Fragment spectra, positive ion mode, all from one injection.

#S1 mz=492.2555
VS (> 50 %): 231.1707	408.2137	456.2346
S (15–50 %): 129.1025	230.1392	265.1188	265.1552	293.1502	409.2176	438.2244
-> C21H38N3O10+; most likely C21H37N3O10 as [M+H]+. No structure assigned. Likely class: Carboxylic acids and derivatives. Elutes at 65 s.
Assigned peaks: 230.1392: C11H20NO4+; 231.1707: C11H23N2O3+; 265.1188: C13H17N2O4+; 265.1552: C14H21N2O3+; 408.2137: C20H30N3O6+ (CH8O4 lost); 438.2244: C21H32N3O7+ (3 H2O lost); 456.2346: C21H34N3O8+ (2 H2O lost)

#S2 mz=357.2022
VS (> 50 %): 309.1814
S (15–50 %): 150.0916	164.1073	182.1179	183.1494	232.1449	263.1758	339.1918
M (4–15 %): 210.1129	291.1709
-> The ion is C17H29N2O6+. Likely class: Carboxylic acids and derivatives. Elutes at 66 s.
Assigned peaks: 150.0916: C9H12NO+; 164.1073: C10H14NO+ (C7H15NO5 lost); 182.1179: C10H16NO2+ (C7H13NO4 lost); 183.1494: C10H19N2O+ (C7H10O5 lost); 210.1129: C11H16NO3+ (C6H13NO3 lost); 263.1758: C15H23N2O2+ (C2H6O4 lost); 291.1709: C16H23N2O3+ (CH6O3 lost); 309.1814: C16H25N2O4+ (CH4O2 lost); 339.1918: C17H27N2O5+ (H2O lost)

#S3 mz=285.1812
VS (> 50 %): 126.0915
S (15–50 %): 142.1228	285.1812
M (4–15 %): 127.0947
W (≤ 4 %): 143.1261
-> C14H25N2O4+; most likely C14H24N2O4 as [M+H]+. No structure assigned. Elutes at 90 s.
Assigned peaks: 126.0915: C7H12NO+ (C7H13NO3 lost); 142.1228: C8H16NO+ (C6H9NO3 lost); 285.1812: precursor

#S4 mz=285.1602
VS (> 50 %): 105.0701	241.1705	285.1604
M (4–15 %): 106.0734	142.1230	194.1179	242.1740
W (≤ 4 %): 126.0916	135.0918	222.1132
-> The ion is C17H21N2O2+. Elutes at 151 s.
Assigned peaks: 105.0701: C8H9+ (C9H12N2O2 lost); 135.0918: C8H11N2+ (C9H10O2 lost); 142.1230: C8H16NO+ (C9H5NO lost); 194.1179: C11H16NO2+ (C6H5N lost); 241.1705: C16H21N2+ (CO2 lost); 285.1604: precursor

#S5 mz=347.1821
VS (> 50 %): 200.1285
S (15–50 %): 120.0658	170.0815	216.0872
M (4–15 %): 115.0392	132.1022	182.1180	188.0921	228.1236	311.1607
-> C15H27N2O7+; most likely C15H26N2O7 as [M+H]+. No structure assigned. Likely class: Carboxylic acids and derivatives. Elutes at 152 s.
Assigned peaks: 115.0392: C5H7O3+; 132.1022: C6H14NO2+; 170.0815: C8H12NO3+ (C7H15NO4 lost); 182.1180: C10H16NO2+ (C5H11NO5 lost); 188.0921: C8H14NO4+ (C7H13NO3 lost); 200.1285: C10H18NO3+ (C5H9NO4 lost); 216.0872: C9H14NO5+ (C6H13NO2 lost); 228.1236: C11H18NO4+ (C4H9NO3 lost); 311.1607: C15H23N2O5+ (2 H2O lost)

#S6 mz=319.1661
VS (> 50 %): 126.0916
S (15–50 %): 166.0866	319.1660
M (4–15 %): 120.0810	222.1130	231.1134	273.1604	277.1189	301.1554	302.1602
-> C17H23N2O4+; most likely C17H22N2O4 as [M+H]+. No structure assigned. Likely class: Carboxylic acids and derivatives. Elutes at 154 s.
Assigned peaks: 126.0916: C7H12NO+ (C10H11NO3 lost); 166.0866: C9H12NO2+ (C8H11NO2 lost); 222.1130: C12H16NO3+ (C5H7NO lost); 231.1134: C13H15N2O2+ (C4H8O2 lost); 273.1604: C16H21N2O2+ (CH2O2 lost); 277.1189: C14H17N2O4+ (C3H6 lost); 301.1554: C17H21N2O3+ (H2O lost); 319.1660: precursor

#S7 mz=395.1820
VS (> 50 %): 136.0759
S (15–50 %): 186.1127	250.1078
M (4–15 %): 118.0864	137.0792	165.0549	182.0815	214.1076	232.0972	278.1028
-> C19H27N2O7+; most likely C19H26N2O7 as [M+H]+. No structure assigned. Likely class: Carboxylic acids and derivatives. Elutes at 169 s.
Assigned peaks: 118.0864: C5H12NO2+; 136.0759: C8H10NO+; 165.0549: C9H9O3+; 182.0815: C9H12NO3+; 186.1127: C9H16NO3+; 214.1076: C10H16NO4+ (C9H11NO3 lost); 232.0972: C13H14NO3+ (C6H13NO4 lost); 250.1078: C13H16NO4+ (C6H11NO3 lost); 278.1028: C14H16NO5+ (C5H11NO2 lost)

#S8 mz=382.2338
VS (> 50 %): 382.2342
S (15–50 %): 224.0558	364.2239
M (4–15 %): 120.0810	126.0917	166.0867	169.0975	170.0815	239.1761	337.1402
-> Ion formula probably C19H32N3O5+. Elutes at 170 s.
Assigned peaks: 126.0917: C7H12NO+; 166.0867: C9H12NO2+; 169.0975: C8H13N2O2+; 170.0815: C8H12NO3+; 224.0558: C10H10NO5+ (C9H22N2 lost); 239.1761: C13H23N2O2+ (C6H9NO3 lost); 364.2239: C19H30N3O4+ (H2O lost); 382.2342: precursor
Possible structures for C19H31N3O5 [M+H]+ (probability): CC(=O)N1CCC(NCC2OC3CC(CC(=O)NC4CC4)OC3C2O)CC1, p=0.07; COCc1cc(CC2CCC(O)C(CNC3CCN(C(C)=O)CC3)O2)no1, p=0.03; something else, p=0.90

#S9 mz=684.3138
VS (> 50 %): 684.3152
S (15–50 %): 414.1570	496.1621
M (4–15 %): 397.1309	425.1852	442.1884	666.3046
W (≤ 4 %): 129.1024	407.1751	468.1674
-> Formula C36H44ClF2N5O4 ([M+H]+), rings plus double bonds: 16. No structure assigned. Elutes at 172 s.
Assigned peaks: 468.1674: C25H27ClN3O4+; 666.3046: C36H43ClF2N5O3+ (H2O lost); 684.3152: precursor

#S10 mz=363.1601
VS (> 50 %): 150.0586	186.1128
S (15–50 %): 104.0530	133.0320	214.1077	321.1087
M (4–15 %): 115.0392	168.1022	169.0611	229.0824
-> C15H27N2O6S+; most likely C15H26N2O6S as [M+H]+. No structure assigned. Likely class: Carboxylic acids and derivatives. Elutes at 178 s.
Assigned peaks: 104.0530: C4H10NS+; 115.0392: C5H7O3+; 133.0320: C5H9O2S+; 150.0586: C5H12NO2S+; 168.1022: C9H14NO2+ (C6H13NO4S lost); 169.0611: C7H9N2O3+ (C8H18O3S lost); 186.1128: C9H16NO3+ (C6H11NO3S lost); 214.1077: C10H16NO4+ (C5H11NO2S lost); 229.0824: C9H13N2O5+ (C6H14OS lost)

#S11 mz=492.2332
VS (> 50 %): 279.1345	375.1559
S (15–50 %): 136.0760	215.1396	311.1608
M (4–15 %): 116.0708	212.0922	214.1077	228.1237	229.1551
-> C24H34N3O8+; most likely C24H33N3O8 as [M+H]+. No structure assigned. Elutes at 181 s.
Assigned peaks: 116.0708: C5H10NO2+; 136.0760: C8H10NO+; 212.0922: C10H14NO4+; 214.1077: C10H16NO4+; 215.1396: C10H19N2O3+; 228.1237: C11H18NO4+; 229.1551: C11H21N2O3+; 279.1345: C14H19N2O4+; 311.1608: C15H23N2O5+ (C9H11NO3 lost); 375.1559: C19H23N2O6+ (C5H11NO2 lost)

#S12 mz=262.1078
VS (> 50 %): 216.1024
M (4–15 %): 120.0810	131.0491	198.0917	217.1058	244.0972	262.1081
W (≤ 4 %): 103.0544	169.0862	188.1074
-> The ion is C14H16NO4+. Likely class: Carboxylic acids and derivatives. Elutes at 182 s.
Assigned peaks: 131.0491: C9H7O+ (C5H9NO3 lost); 198.0917: C13H12NO+ (CH2O2 + H2O lost); 216.1024: C13H14NO2+ (CH2O2 lost); 244.0972: C14H14NO3+ (H2O lost); 262.1081: precursor

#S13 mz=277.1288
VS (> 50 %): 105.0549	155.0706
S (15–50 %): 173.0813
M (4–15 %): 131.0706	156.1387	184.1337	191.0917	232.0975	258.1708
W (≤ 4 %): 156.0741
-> C12H21O7+; most likely C12H20O7 as [M+H]+. No structure assigned. Elutes at 188 s.
Assigned peaks: 105.0549: C4H9O3+ (C8H12O4 lost); 131.0706: C6H11O3+ (C6H10O4 lost); 155.0706: C8H11O3+ (C4H10O4 lost); 173.0813: C8H13O4+ (C4H8O3 lost); 191.0917: C8H15O5+ (C4H6O2 lost)
Possible structures for C12H20O7 [M+H]+ (probability): 3R-[3R-(3R-Hydroxybutyryloxy)-butyryloxy)buteric acid, CC(O)CC(=O)OC(C)CC(=O)OC(C)CC(=O)O, p=0.46; something else, p=0.54

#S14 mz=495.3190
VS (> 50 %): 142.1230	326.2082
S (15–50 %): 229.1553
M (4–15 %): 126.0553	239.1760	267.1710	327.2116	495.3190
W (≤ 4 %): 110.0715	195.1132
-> C25H43N4O6+; most likely C25H42N4O6 as [M+H]+. No structure assigned. Likely class: Polypeptides. Elutes at 190 s.
Assigned peaks: 126.0553: C6H8NO2+; 142.1230: C8H16NO+; 229.1553: C11H21N2O3+; 239.1760: C13H23N2O2+; 267.1710: C14H23N2O3+; 326.2082: C16H28N3O4+ (C9H15NO2 lost); 495.3190: precursor

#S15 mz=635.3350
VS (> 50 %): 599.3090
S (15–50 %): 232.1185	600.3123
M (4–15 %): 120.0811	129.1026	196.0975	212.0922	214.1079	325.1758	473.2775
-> Not annotated. Elutes at 193 s.

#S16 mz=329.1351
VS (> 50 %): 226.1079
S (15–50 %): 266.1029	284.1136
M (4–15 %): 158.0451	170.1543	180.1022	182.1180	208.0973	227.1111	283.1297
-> C14H21N2O7+; most likely C14H20N2O7 as [M+H]+. No structure assigned. Likely class: Carboxylic acids and derivatives. Elutes at 197 s.
Assigned peaks: 158.0451: C6H8NO4+ (C8H13NO3 lost); 180.1022: C10H14NO2+ (C4H7NO5 lost); 182.1180: C10H16NO2+ (C4H5NO5 lost); 208.0973: C11H14NO3+ (C3H7NO4 lost); 226.1079: C11H16NO4+ (C3H5NO3 lost); 266.1029: C13H16NO5+ (CH5NO2 lost); 283.1297: C13H19N2O5+ (CH2O2 lost); 284.1136: C13H18NO6+ (CH3NO lost)

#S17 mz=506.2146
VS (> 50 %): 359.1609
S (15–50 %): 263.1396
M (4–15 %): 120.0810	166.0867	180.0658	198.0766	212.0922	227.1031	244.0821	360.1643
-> C24H32N3O9+; most likely C24H31N3O9 as [M+H]+. No structure assigned. Elutes at 198 s.
Assigned peaks: 166.0867: C9H12NO2+; 180.0658: C9H10NO3+; 198.0766: C9H12NO4+; 212.0922: C10H14NO4+; 227.1031: C10H15N2O4+; 244.0821: C10H14NO6+; 263.1396: C14H19N2O3+; 359.1609: C19H23N2O5+ (C5H9NO4 lost)

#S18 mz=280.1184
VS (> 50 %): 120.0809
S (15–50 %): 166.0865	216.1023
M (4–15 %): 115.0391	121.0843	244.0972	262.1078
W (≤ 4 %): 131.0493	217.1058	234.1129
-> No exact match. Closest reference: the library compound, CCC(=O)NC(Cc1ccccc1)C(=O)O ([M+H]+ 222.1125), shifted by +58.0055 (+C2H2O2). Ion C14H18NO5+, neutral C14H17NO5. Treat the relationship as a lead only. Elutes at 203 s.
Assigned peaks: 115.0391: C5H7O3+ (C9H11NO2 lost); 131.0493: C9H7O+ (C5H11NO4 lost); 166.0865: C9H12NO2+ (C5H6O3 lost); 234.1129: C13H16NO3+ (CH2O2 lost)

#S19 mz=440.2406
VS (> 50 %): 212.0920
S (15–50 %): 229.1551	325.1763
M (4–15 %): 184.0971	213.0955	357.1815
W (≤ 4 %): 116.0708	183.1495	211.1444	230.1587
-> C21H34N3O7+; most likely C21H33N3O7 as [M+H]+. No structure assigned. Elutes at 204 s.
Assigned peaks: 184.0971: C9H14NO3+; 212.0920: C10H14NO4+; 229.1551: C11H21N2O3+; 325.1763: C16H25N2O5+ (C5H9NO2 lost); 357.1815: C20H25N2O4+ (CH9NO3 lost)

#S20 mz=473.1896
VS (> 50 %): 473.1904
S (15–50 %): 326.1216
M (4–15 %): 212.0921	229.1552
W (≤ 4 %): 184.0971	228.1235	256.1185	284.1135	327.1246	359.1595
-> C22H30N2NaO8+; most likely C22H30N2O8 as [M+Na]+. No structure assigned. Likely class: Carboxylic acids and derivatives. This ion alone may not settle the call. Elutes at 208 s.
Assigned peaks: 184.0971: C9H14NO3+; 212.0921: C10H14NO4+; 228.1235: C11H18NO4+; 229.1552: C11H21N2O3+; 256.1185: C12H18NO5+; 284.1135: C13H18NO6+ (C9H12NNaO2 lost); 326.1216: C13H21NNaO7+ (C9H9NO lost); 473.1904: precursor

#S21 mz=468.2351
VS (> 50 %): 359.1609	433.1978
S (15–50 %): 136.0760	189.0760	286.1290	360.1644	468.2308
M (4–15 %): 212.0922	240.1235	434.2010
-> C22H34N3O8+; most likely C22H30N2O8 as [M+NH4]+. No structure assigned. Likely class: Carboxylic acids and derivatives. Elutes at 209 s.
Assigned peaks: 136.0760: C8H10NO+; 189.0760: C8H13O5+; 212.0922: C10H14NO4+; 240.1235: C12H18NO4+; 286.1290: C13H20NO6+ (C9H14N2O2 lost); 359.1609: C19H23N2O5+ (C3H11NO3 lost); 433.1978: C22H29N2O7+ (H2O + NH3 lost); 468.2308: precursor

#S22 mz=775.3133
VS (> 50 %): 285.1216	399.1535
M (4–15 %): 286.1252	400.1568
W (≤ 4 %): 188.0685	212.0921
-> The ion is C38H48N4NaO12+. Likely class: Carboxylic acids and derivatives. Elutes at 218 s.
Assigned peaks: 285.1216: C14H18N2NaO3+; 399.1535: C19H24N2NaO6+

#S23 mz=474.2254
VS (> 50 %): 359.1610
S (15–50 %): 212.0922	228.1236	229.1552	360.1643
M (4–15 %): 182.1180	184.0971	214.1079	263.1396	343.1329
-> Unknown. Elutes at 219 s.

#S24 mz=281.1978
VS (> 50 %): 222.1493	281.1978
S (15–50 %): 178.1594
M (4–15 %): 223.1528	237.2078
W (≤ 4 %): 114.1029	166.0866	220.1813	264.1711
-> Ion C14H25N4O2+; neutral C14H24N4O2, RDBE 5; structure open. Elutes at 224 s.
Assigned peaks: 178.1594: C12H20N+ (C2H5N3O2 lost); 222.1493: C13H20NO2+ (CH5N3 lost); 237.2078: C13H25N4+ (CO2 lost); 281.1978: precursor

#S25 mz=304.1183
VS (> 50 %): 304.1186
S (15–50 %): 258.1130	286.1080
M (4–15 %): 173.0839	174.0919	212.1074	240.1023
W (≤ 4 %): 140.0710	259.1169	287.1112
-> The ion is C16H18NO5+. Likely class: Carboxylic acids and derivatives. Elutes at 224 s.
Assigned peaks: 140.0710: C7H10NO2+ (C9H8O3 lost); 173.0839: C11H11NO+•; 174.0919: C11H12NO+ (C5H6O4 lost); 212.1074: C14H14NO+ (C2H4O4 lost); 240.1023: C15H14NO2+ (CH2O2 + H2O lost); 258.1130: C15H16NO3+ (CH2O2 lost); 286.1080: C16H16NO4+ (H2O lost); 304.1186: precursor

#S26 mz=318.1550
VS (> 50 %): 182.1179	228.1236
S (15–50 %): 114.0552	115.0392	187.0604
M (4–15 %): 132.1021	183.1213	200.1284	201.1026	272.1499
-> C14H24NO7+; most likely C14H23NO7 as [M+H]+. No structure assigned. Likely class: Carboxylic acids and derivatives. Elutes at 225 s.
Assigned peaks: 114.0552: C5H8NO2+; 115.0392: C5H7O3+; 132.1021: C6H14NO2+ (C8H10O5 lost); 182.1179: C10H16NO2+ (C4H8O5 lost); 187.0604: C8H11O5+ (C6H13NO2 lost); 200.1284: C10H18NO3+ (C4H6O4 lost); 228.1236: C11H18NO4+ (C3H6O3 lost); 272.1499: C13H22NO5+ (CH2O2 lost)

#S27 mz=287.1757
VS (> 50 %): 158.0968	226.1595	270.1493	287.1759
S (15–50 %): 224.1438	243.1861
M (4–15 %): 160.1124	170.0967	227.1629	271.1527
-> C17H23N2O2+; most likely C17H22N2O2 as [M+H]+. No structure assigned. Elutes at 228 s.
Assigned peaks: 158.0968: C11H12N+ (C6H11NO2 lost); 160.1124: C11H14N+ (C6H9NO2 lost); 170.0967: C12H12N+ (C5H11NO2 lost); 224.1438: C16H18N+ (CH5NO2 lost); 226.1595: C16H20N+ (CH3NO2 lost); 243.1861: C16H23N2+ (CO2 lost); 270.1493: C17H20NO2+ (NH3 lost); 287.1759: precursor

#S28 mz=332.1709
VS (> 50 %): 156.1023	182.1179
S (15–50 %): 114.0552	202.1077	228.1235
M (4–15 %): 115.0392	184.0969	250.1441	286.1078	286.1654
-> C15H26NO7+; most likely C15H25NO7 as [M+H]+. No structure assigned. Elutes at 237 s.
Assigned peaks: 114.0552: C5H8NO2+; 115.0392: C5H7O3+; 156.1023: C8H14NO2+ (C7H12O5 lost); 182.1179: C10H16NO2+ (C5H10O5 lost); 184.0969: C9H14NO3+ (C6H12O4 lost); 202.1077: C9H16NO4+ (C6H10O3 lost); 228.1235: C11H18NO4+ (C4H8O3 lost); 250.1441: C14H20NO3+ (CH6O4 lost); 286.1654: C14H24NO5+ (CH2O2 lost)

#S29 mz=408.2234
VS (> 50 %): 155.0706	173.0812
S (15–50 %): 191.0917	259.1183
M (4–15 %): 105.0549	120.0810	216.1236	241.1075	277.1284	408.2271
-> C18H34NO9+; most likely C18H30O9 as [M+NH4]+. No structure assigned. Elutes at 240 s.
Assigned peaks: 105.0549: C4H9O3+; 155.0706: C8H11O3+; 173.0812: C8H13O4+; 191.0917: C8H15O5+; 216.1236: C10H18NO4+ (C8H16O5 lost); 259.1183: C12H19O6+ (C6H15NO3 lost); 277.1284: C12H21O7+ (C6H13NO2 lost); 408.2271: precursor
Possible structures for C18H30O9 [M+NH4]+ (probability): CCOC(=O)CC(C)OC(=O)CC(C)OC(=O)CC(C)OC(=O)CC(C)O (in silico), p=0.14; CCCC(O)CC(=O)OC(C)CC(=O)OC(C)CC(=O)OC(C)CC(=O)O (in silico), p=0.03; something else, p=0.83

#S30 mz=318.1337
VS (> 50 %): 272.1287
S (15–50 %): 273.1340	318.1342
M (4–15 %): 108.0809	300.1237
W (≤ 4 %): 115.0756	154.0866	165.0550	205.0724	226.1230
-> C17H20NO5+; most likely C17H19NO5 as [M+H]+. No structure assigned. Elutes at 242 s.
Assigned peaks: 108.0809: C7H10N+; 272.1287: C16H18NO3+ (CH2O2 lost); 300.1237: C17H18NO4+ (H2O lost); 318.1342: precursor
Possible structures for C17H19NO5 [M+H]+ (probability): O=C(O)C(Cc1ccc(O)cc1)N1C(=O)C2CCCCC2C1=O, p=0.17; something else, p=0.83

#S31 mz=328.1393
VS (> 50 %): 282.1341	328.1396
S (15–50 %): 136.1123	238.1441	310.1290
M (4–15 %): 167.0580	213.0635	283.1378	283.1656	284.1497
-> C15H22NO7+; most likely C15H21NO7 as [M+H]+. No structure assigned. Likely class: Carboxylic acids and derivatives. Elutes at 250 s.
Assigned peaks: 136.1123: C9H14N+ (C6H8O7 lost); 167.0580: C8H9NO3+•; 213.0635: C9H11NO5+•; 238.1441: C13H20NO3+ (C2H2O4 lost); 282.1341: C14H20NO5+ (CH2O2 lost); 284.1497: C14H22NO5+ (CO2 lost); 310.1290: C15H20NO6+ (H2O lost); 328.1396: precursor

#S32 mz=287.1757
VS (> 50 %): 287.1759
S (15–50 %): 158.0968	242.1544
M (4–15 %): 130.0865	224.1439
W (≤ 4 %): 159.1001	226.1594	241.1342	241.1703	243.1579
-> The ion is C17H23N2O2+. Likely class: Carboxylic acids and derivatives. Elutes at 258 s.
Assigned peaks: 130.0865: C6H12NO2+ (C11H11N lost); 158.0968: C11H12N+ (C6H11NO2 lost); 224.1439: C16H18N+ (CH5NO2 lost); 226.1594: C16H20N+ (CH3NO2 lost); 241.1342: C15H17N2O+ (C2H6O lost); 241.1703: C16H21N2+ (CH2O2 lost); 242.1544: C16H20NO+ (CH3NO lost); 287.1759: precursor

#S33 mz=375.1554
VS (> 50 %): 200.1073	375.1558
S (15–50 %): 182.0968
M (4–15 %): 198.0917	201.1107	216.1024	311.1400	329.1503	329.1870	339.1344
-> C19H23N2O6+; most likely C19H22N2O6 as [M+H]+. No structure assigned. Elutes at 258 s.
Assigned peaks: 182.0968: C13H12N+ (C6H11NO6 lost); 198.0917: C13H12NO+ (C6H11NO5 lost); 200.1073: C13H14NO+ (C6H9NO5 lost); 216.1024: C13H14NO2+ (C6H9NO4 lost); 311.1400: C18H19N2O3+ (CH2O2 + H2O lost); 329.1503: C18H21N2O4+ (CH2O2 lost); 339.1344: C19H19N2O4+ (2 H2O lost); 375.1558: precursor

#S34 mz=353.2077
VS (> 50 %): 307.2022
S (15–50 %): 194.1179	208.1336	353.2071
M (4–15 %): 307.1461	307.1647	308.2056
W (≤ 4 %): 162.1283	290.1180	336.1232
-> C18H29N2O5+; most likely C18H28N2O5 as [M+H]+. No structure assigned. Likely class: Carboxylic acids and derivatives. Elutes at 261 s.
Assigned peaks: 194.1179: C11H16NO2+ (C7H13NO3 lost); 208.1336: C12H18NO2+ (C6H11NO3 lost); 307.1647: C16H23N2O4+ (C2H6O lost); 307.2022: C17H27N2O3+ (CH2O2 lost); 353.2071: precursor

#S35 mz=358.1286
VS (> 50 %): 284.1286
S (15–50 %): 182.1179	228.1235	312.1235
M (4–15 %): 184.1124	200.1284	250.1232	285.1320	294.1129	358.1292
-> C19H20NO6+; most likely C19H19NO6 as [M+H]+. No structure assigned. Elutes at 262 s.
Assigned peaks: 184.1124: C13H14N+ (C6H6O6 lost); 250.1232: C17H16NO+ (C2H4O5 lost); 284.1286: C17H18NO3+ (C2H2O3 lost); 294.1129: C18H16NO3+ (CH2O2 + H2O lost); 312.1235: C18H18NO4+ (CH2O2 lost); 358.1292: precursor

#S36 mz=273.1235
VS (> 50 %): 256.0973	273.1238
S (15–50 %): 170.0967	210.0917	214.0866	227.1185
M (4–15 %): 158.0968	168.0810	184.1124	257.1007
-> C15H17N2O3+; most likely C15H16N2O3 as [M+H]+. No structure assigned. Elutes at 263 s.
Assigned peaks: 158.0968: C11H12N+ (C4H5NO3 lost); 168.0810: C12H10N+ (C3H7NO3 lost); 170.0967: C12H12N+ (C3H5NO3 lost); 184.1124: C13H14N+ (C2H3NO3 lost); 210.0917: C14H12NO+ (CH5NO2 lost); 214.0866: C13H12NO2+ (C2H5NO lost); 227.1185: C14H15N2O+ (CH2O2 lost); 256.0973: C15H14NO3+ (NH3 lost); 273.1238: precursor

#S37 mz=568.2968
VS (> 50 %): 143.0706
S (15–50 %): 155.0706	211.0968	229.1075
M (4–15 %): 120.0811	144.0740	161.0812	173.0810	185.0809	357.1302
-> C25H46NO13+; most likely C25H42O13 as [M+NH4]+. No structure assigned. Elutes at 264 s.
Assigned peaks: 143.0706: C7H11O3+; 155.0706: C8H11O3+; 161.0812: C7H13O4+; 173.0810: C8H13O4+; 185.0809: C9H13O4+; 211.0968: C11H15O4+; 229.1075: C11H17O5+

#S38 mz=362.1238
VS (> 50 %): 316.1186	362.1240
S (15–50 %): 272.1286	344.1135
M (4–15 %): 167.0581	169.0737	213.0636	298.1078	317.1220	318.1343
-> C18H20NO7+; most likely C18H19NO7 as [M+H]+. No structure assigned. Elutes at 271 s.
Assigned peaks: 213.0636: C9H11NO5+•; 272.1286: C16H18NO3+ (C2H2O4 lost); 298.1078: C17H16NO4+ (CH2O2 + H2O lost); 316.1186: C17H18NO5+ (CH2O2 lost); 318.1343: C17H20NO5+ (CO2 lost); 344.1135: C18H18NO6+ (H2O lost); 362.1240: precursor

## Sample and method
Sample origin: Bacillus sp. YR335
Instrument: Q Exactive
Study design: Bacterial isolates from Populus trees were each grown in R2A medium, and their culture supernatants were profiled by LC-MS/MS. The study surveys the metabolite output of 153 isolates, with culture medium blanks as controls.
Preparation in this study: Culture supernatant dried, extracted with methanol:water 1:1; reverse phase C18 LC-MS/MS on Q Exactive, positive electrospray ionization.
Sample: method: C18 reverse phase, positive mode, Q Exactive; medium: R2A; extract: methanol-water (1:1); strain: Bacillus sp. YR335; material: culture supernatant
Data set: Populus trees 153 microbial isolates
